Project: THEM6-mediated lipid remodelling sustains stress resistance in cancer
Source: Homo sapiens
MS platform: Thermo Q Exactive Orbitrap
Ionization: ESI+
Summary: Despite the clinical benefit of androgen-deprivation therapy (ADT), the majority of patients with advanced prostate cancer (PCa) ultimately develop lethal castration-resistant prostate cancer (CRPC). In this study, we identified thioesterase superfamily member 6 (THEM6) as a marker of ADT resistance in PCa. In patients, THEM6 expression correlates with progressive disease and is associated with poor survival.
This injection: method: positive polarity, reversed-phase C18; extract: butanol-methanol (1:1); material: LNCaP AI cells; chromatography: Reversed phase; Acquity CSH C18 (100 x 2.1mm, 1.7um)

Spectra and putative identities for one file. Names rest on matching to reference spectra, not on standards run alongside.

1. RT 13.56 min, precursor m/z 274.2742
93.071 / 0.9 C7H9+ loss of C9H27NO2, 106.086 / 0.9 C4H12NO2+ loss of C12H24, 117.840 / 0.9, 212.864 / 1.0, 256.264 / 1.7 C16H34NO+ loss of H2O, 259.906 / 1.0, 274.274 / 100.0 C16H36NO2+ precursor
-> Ion formula C16H36NO2+; adduct and structure open.
Possible structures (probability): Palmitic acid, CCCCCCCCCCCCCCCC(=O)O as [M+NH4]+ (0.30); Lauryldiethanolamine, CCCCCCCCCCCCN(CCO)CCO as [M+H]+ (0.09); something else (0.61)

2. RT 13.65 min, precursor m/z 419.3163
57.070 / 35.9 C4H9+, 71.086 / 100.0 C5H11+, 79.928 / 2.8, 85.101 / 61.2 C6H13+, 127.148 / 3.2, 149.023 / 89.6 C8H5O3+, 177.089 / 5.8, 182.849 / 2.7, 207.098 / 6.4, 256.820 / 3.3, 283.151 / 4.0, 404.818 / 3.0
-> Level 4: C26H42O4 | [M+H]+.

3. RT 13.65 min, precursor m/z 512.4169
89.060 / 82.0 C4H9O2+, 133.086 / 100.0 C6H13O3+, 142.119 / 5.8, 177.112 / 37.8 C8H17O4+, 234.259 / 5.5, 239.150 / 7.1 C10H23O6+, 256.263 / 23.9 C16H34NO+, 283.177 / 6.9, 283.265 / 10.3, 315.232 / 5.8, 327.203 / 91.7 C14H31O8+ loss of C12H27N, 396.798 / 6.8
-> Ion formula C26H58NO8+; adduct and structure open.

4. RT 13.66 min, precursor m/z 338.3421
55.055 / 2.7, 57.070 / 13.3 C4H9+, 69.070 / 11.3 C5H9+, 71.086 / 11.5 C5H11+, 81.070 / 11.6 C6H9+, 83.086 / 22.9 C6H11+, 85.101 / 4.8 C6H13+, 93.070 / 2.9 C7H9+, 95.086 / 13.5 C7H11+, 97.101 / 24.9 C7H13+, 100.076 / 4.6 C5H10NO+, 109.101 / 13.1 C8H13+, 111.080 / 7.5 C7H11O+, 111.117 / 11.8 C8H15+, 114.091 / 10.5 C6H12NO+, 121.101 / 10.7 C9H13+, 123.117 / 12.9 C9H15+, 125.133 / 4.8 C9H17+, 128.107 / 8.9 C7H14NO+, 135.117 / 16.0 C10H15+, 137.132 / 2.7 C10H17+, 139.112 / 3.2 C9H15O+ loss of C13H29N, 149.133 / 16.7 C11H17+ loss of C11H27NO, 156.138 / 3.9 C9H18NO+ loss of C13H26, 163.149 / 9.1 C12H19+ loss of C10H25NO, 170.154 / 3.5 C10H20NO+ loss of C12H24, 177.164 / 4.5 C13H21+ loss of C9H23NO, 191.179 / 4.0, 198.185 / 4.2 C12H24NO+ loss of C10H20, 207.211 / 2.6, 226.216 / 2.9 C14H28NO+ loss of C8H16, 233.227 / 3.1, 303.305 / 28.7 C22H39+ loss of H2O + NH3, 321.280 / 3.6, 321.315 / 41.2 C22H41O+ loss of NH3, 338.342 / 100.0 C22H44NO+ precursor
-> FA 22:1 amide, C22H43NO, [M+H]+ (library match).

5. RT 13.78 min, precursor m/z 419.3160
57.070 / 35.4 C4H9+, 71.086 / 83.9 C5H11+, 85.101 / 69.1 C6H13+, 87.902 / 3.0, 107.049 / 3.2, 127.148 / 3.6, 138.080 / 2.8, 149.023 / 100.0 C8H5O3+, 169.061 / 3.3, 177.089 / 11.8, 207.100 / 7.2, 283.151 / 5.8, 356.290 / 3.3
-> C26H43O4+ fits the precursor and fragments; [M+H]+ of C26H42O4. Structure not assigned.
